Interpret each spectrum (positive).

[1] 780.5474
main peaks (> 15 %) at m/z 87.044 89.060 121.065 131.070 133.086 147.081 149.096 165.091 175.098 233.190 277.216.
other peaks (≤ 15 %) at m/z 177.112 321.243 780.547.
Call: Ion C40H78NO13+, likely [M+NH4]+ of C40H74O13; structure open. Eluted at 635 s.
Peaks: 87.044 C4H7O2+ | 89.060 C4H9O2+ | 121.065 C8H9O+ | 131.070 C6H11O3+ | 133.086 C6H13O3+ | 147.081 C10H11O+ | 149.096 C10H13O+ | 165.091 C10H13O2+ | 175.098 C8H15O4+ | 177.112 C8H17O4+ | 233.190 C16H25O+ | 277.216 C18H29O2+ | 321.243 C20H33O3+ | 780.547 precursor

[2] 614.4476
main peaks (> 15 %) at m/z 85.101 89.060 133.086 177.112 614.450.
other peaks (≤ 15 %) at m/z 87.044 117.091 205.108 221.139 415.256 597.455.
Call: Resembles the [M+NH4]+ spectrum of Polidocanol (CCCCCCCCCCCCOCCOCCOCCOCCOCCOCCOCCOCCOCCO, m/z 600.4681); the precursor differs by +O -H2. Ion C30H64NO11+, neutral C30H60O11. The link is tentative. Eluted at 651 s.
Peaks: 85.101 C6H13+ | 87.044 C4H7O2+ | 89.060 C4H9O2+ | 117.091 C6H13O2+ | 133.086 C6H13O3+ | 177.112 C8H17O4+ | 221.139 C10H21O5+ | 614.450 precursor

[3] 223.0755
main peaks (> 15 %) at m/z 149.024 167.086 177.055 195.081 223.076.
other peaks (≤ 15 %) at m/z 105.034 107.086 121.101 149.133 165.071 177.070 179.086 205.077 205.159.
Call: The ion is C15H11O2+. Eluted at 616 s.
Peaks: 105.034 C7H5O+ | 165.071 C13H9+ loss of C2H2O2 | 167.086 C13H11+ loss of C2O2 | 177.070 C14H9+ loss of CH2O2 | 179.086 C14H11+ loss of CO2 | 195.081 C14H11O+ loss of CO | 223.076 precursor

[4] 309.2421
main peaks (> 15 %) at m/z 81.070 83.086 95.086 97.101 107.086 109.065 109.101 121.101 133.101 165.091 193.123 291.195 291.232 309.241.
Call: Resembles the [M+H]+ spectrum of b-Caryophyllene oxide (C=C1CCC2OC2(C)CCC2C1CC2(C)C, m/z 221.1900); the precursor differs by +C4H8O2. Formula C19H32O3, [M+H]+. The formula is firmer than the structure. Eluted at 612 s.
Peaks: 81.070 C6H9+ | 83.086 C6H11+ | 95.086 C7H11+ | 97.101 C7H13+ | 107.086 C8H11+ | 109.065 C7H9O+ | 109.101 C8H13+ | 121.101 C9H13+ | 133.101 C10H13+ | 165.091 C10H13O2+ | 193.123 C12H17O2+ | 291.232 C19H31O2+ loss of H2O | 309.241 precursor

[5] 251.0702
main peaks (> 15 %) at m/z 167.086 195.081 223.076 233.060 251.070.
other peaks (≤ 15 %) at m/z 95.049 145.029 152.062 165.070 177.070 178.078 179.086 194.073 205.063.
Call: The ion is C16H11O3+. Eluted at 615 s.
Peaks: 145.029 C9H5O2+ | 165.070 C13H9+ loss of C3H2O3 | 167.086 C13H11+ loss of C3O3 | 177.070 C14H9+ loss of C2H2O3 | 178.078 C14H10+• | 179.086 C14H11+ loss of C2O3 | 195.081 C14H11O+ loss of C2O2 | 223.076 C15H11O2+ loss of CO | 233.060 C16H9O2+ loss of H2O | 251.070 precursor

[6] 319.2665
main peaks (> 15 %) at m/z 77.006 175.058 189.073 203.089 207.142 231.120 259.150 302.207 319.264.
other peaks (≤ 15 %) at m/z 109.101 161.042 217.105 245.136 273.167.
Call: Unknown. Eluted at 664 s.

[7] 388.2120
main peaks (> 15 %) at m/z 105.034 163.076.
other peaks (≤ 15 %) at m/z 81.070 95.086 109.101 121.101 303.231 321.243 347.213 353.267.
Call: The ion is C22H30NO5+. Eluted at 627 s.
Peaks: 81.070 C6H9+ | 95.086 C7H11+ | 105.034 C7H5O+ | 109.101 C8H13+ | 121.101 C9H13+ | 163.076 C10H11O2+

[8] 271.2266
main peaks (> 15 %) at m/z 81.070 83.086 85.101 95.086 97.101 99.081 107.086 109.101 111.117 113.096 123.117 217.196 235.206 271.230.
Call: No annotation. Eluted at 621 s.

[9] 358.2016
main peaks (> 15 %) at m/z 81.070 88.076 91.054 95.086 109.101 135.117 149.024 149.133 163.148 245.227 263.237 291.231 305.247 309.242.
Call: The ion is C21H28NO4+. Eluted at 632 s.
Peaks: 81.070 C6H9+ | 91.054 C7H7+ | 95.086 C7H11+ | 109.101 C8H13+ | 135.117 C10H15+ | 149.024 C8H5O3+ | 149.133 C11H17+ | 163.148 C12H19+

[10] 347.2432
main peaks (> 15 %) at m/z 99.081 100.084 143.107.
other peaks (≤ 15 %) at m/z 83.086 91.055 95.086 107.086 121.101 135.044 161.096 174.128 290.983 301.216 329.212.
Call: Ion C18H35O6+, likely [M+H]+ of C18H34O6; structure open. Eluted at 629 s.
Structure candidates for C18H34O6 [M+H]+, most likely first: 2-[2-(2-hexanoyloxyethoxy)ethoxy]ethyl hexanoate, CCCCCC(=O)OCCOCCOCCOC(=O)CCCCC (29%) | not listed (71%)
Peaks: 83.086 C6H11+ | 91.055 C7H7+ | 95.086 C7H11+ | 99.081 C6H11O+ | 107.086 C8H11+ | 121.101 C9H13+ | 135.044 C8H7O2+ | 143.107 C8H15O2+ | 161.096 C11H13O+

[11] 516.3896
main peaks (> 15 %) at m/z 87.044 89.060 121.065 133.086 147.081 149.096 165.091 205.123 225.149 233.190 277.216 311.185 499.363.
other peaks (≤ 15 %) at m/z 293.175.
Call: Ion C28H54NO7+, likely [M+NH4]+ of C28H50O7; structure open. Eluted at 645 s.
Structure candidates for C28H50O7 [M+NH4]+, most likely first: CCOCCOCCOCCOCCOCCOCCOc1ccc(C(C)(C)CC(C)(C)C)cc1 (in silico) (7%) | CCCCCCCCCCc1ccc(OCCOCCOCCOCCOCCOCCO)cc1 (4%) | not listed (89%)
Peaks: 87.044 C4H7O2+ | 121.065 C8H9O+ | 147.081 C10H11O+ | 149.096 C10H13O+ | 165.091 C10H13O2+ | 205.123 C13H17O2+ | 225.149 C13H21O3+ | 233.190 C16H25O+ | 277.216 C18H29O2+ | 499.363 C28H51O7+ loss of NH3

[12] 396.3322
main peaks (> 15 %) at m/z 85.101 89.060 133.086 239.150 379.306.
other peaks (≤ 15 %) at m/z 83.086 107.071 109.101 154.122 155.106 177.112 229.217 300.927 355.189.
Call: Ion C20H46NO6+, likely [M+NH4]+ of C20H42O6; structure open. Likely class: Organooxygen compounds. Eluted at 621 s.
Structure candidates for C20H42O6 [M+NH4]+, most likely first: 2-[2-[2-[2-(2-decoxyethoxy)ethoxy]ethoxy]ethoxy]ethanol, CCCCCCCCCCOCCOCCOCCOCCOCCO (52%) | CCCCC(C)CCCCOCCOCCOCCOCCOCCO (6%) | CCCCCCC(C)CCOCCOCCOCCOCCOCCO (5%) | CC(C)CCCCCCCOCCOCCOCCOCCOCCO (4%) | CCCCCC(C)CCCOCCOCCOCCOCCOCCO (4%) | not listed (29%)
Peaks: 85.101 C6H13+ | 89.060 C4H9O2+ | 109.101 C8H13+ | 133.086 C6H13O3+ | 155.106 C9H15O2+ | 177.112 C8H17O4+ | 239.150 C10H23O6+ | 379.306 C20H43O6+ loss of NH3

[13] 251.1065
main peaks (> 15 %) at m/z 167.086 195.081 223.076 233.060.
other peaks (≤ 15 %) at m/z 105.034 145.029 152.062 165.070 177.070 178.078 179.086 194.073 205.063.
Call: The ion is C17H15O2+. Eluted at 614 s.
Peaks: 165.070 C13H9+ loss of C4H6O2 | 167.086 C13H11+ loss of C4H4O2 | 177.070 C14H9+ loss of C3H6O2 | 178.078 C14H10+• | 179.086 C14H11+ loss of C3H4O2 | 195.081 C14H11O+ loss of C3H4O | 223.076 C15H11O2+ loss of C2H4

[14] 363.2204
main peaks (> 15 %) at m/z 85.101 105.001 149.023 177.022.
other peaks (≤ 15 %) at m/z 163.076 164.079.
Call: Ion C18H35O5S+, likely [M+H]+ of C18H34O5S; structure open. Likely class: Carboxylic acids and derivatives. Eluted at 628 s.
Structure candidates for C18H34O5S [M+H]+, most likely first: CCCCCCCCCCCCOC(=O)CCS(=O)CCC(=O)O (in silico) (12%) | not listed (88%)
Peaks: 85.101 C6H13+ | 105.001 C3H5O2S+ | 163.076 C10H11O2+ | 177.022 C6H9O4S+

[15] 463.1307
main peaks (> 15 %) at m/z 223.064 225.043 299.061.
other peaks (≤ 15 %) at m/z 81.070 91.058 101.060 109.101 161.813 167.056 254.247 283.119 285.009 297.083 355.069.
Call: The ion is C23H22F3N2O3S+. Eluted at 655 s.
Peaks: 81.070 C6H9+ | 91.058 C4H11S+ | 101.060 C5H9O2+ | 109.101 C8H13+ | 299.061 C16H13NO3S+• | 355.069 C19H10F3N2O2+

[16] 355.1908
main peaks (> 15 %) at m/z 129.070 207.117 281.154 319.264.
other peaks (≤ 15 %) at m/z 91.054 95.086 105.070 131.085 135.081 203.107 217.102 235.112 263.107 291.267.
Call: Ion C22H27O4+, likely [M+H]+ of C22H26O4; structure open. Eluted at 644 s.
Structure candidates for C22H26O4 [M+H]+, most likely first: CCOC(=O)C(CCC(C(=O)OCC)c1ccccc1)c1ccccc1 (in silico) (10%) | not listed (90%)
Peaks: 91.054 C7H7+ | 95.086 C7H11+ | 105.070 C8H9+ | 129.070 C10H9+ | 131.085 C10H11+ | 135.081 C9H11O+ | 203.107 C13H15O2+ | 207.117 C16H15+ | 235.112 C17H15O+ | 281.154 C19H21O2+ loss of C3H6O2

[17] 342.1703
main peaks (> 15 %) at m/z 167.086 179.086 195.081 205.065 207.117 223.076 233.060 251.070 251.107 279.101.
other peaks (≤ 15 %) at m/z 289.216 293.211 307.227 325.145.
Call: Ion C20H24NO4+, likely [M+NH4]+ of C20H20O4; structure open. Eluted at 619 s.
Structure candidates for C20H20O4 [M+NH4]+, most likely first: diethyl (E)-2,3-diphenylbut-2-enedioate, CCOC(=O)C(=C(C(=O)OCC)c1ccccc1)c1ccccc1 (50%) | diethyl 9,10-dihydrophenanthrene-4,5-dicarboxylate, CCOC(=O)c1cccc2c1-c1c(cccc1C(=O)OCC)CC2 (3%) | not listed (47%)
Peaks: 167.086 C13H11+ | 179.086 C14H11+ | 195.081 C14H11O+ | 207.117 C16H15+ | 223.076 C15H11O2+ | 251.107 C17H15O2+ loss of C3H9NO2 | 279.101 C18H15O3+ loss of C2H9NO | 325.145 C20H21O4+ loss of NH3

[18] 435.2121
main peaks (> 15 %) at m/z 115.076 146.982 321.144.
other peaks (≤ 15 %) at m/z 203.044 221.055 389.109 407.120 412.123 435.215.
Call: Ion C18H37NaO8P+, likely [M+Na]+ of C18H37O8P; structure open. Likely class: Organic phosphoric acids and derivatives. Eluted at 611 s.
Structure candidates for C18H37O8P [M+Na]+, most likely first: bis(2-butoxyethyl) 2-(4-oxobutoxy)ethyl phosphate, CCCCOCCOP(=O)(OCCOCCCC)OCCOCCCC=O (11%) | CCCCOCCOP(=O)(OCCOCCCC)OCCOC(=O)CCC (in silico) (8%) | CCCCOCCOP(=O)(OCCOCCCC)OCCOC(=O)C(C)C (in silico) (3%) | not listed (78%)
Peaks: 115.076 C6H11O2+ | 146.982 C2H5NaO4P+ | 203.044 C6H13NaO4P+ | 221.055 C6H15NaO5P+ | 321.144 C12H27NaO6P+ | 435.215 precursor

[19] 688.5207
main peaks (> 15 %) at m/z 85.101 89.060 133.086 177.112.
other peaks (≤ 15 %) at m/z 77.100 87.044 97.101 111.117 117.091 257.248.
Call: Ion C34H74NO12+, likely [M+NH4]+ of C34H70O12; structure open. Likely class: Organooxygen compounds. Eluted at 648 s.
Structure candidates for C34H70O12 [M+NH4]+, most likely first: CCCCCCCCCCCCOCCOCCOCCOCCOCCOCCOCCOCCOCCOCCOCCO (46%) | CCCCCCCCCCOCC(C)OCC(C)OCCOCCOCCOCCOCCOCCOCCOCCOCCO (in silico) (6%) | not listed (48%)
Peaks: 85.101 C6H13+ | 87.044 C4H7O2+ | 89.060 C4H9O2+ | 97.101 C7H13+ | 117.091 C6H13O2+ | 133.086 C6H13O3+ | 177.112 C8H17O4+ | 257.248 C16H33O2+

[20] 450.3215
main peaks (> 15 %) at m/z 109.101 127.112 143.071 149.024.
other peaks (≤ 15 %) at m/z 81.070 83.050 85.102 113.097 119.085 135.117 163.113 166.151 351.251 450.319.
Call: Ion formula probably C26H44NO5+. Likely class: Benzene and substituted derivatives. Eluted at 661 s.
Peaks: 81.070 C6H9+ | 83.050 C5H7O+ | 85.102 C6H13+ | 109.101 C8H13+ | 119.085 C9H11+ | 127.112 C8H15O+ | 135.117 C10H15+ | 143.071 C7H11O3+ | 149.024 C8H5O3+ | 450.319 precursor

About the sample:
Source given for the study: environmental samples
Acquired on: Q-Exactive
Preparation in this study: Dissolved organic matter extracts analysed by untargeted LC-MS/MS on a Q-Exactive instrument.
This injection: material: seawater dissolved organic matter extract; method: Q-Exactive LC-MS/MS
Study: DOM Scripps Pier - 02162016
Keywords: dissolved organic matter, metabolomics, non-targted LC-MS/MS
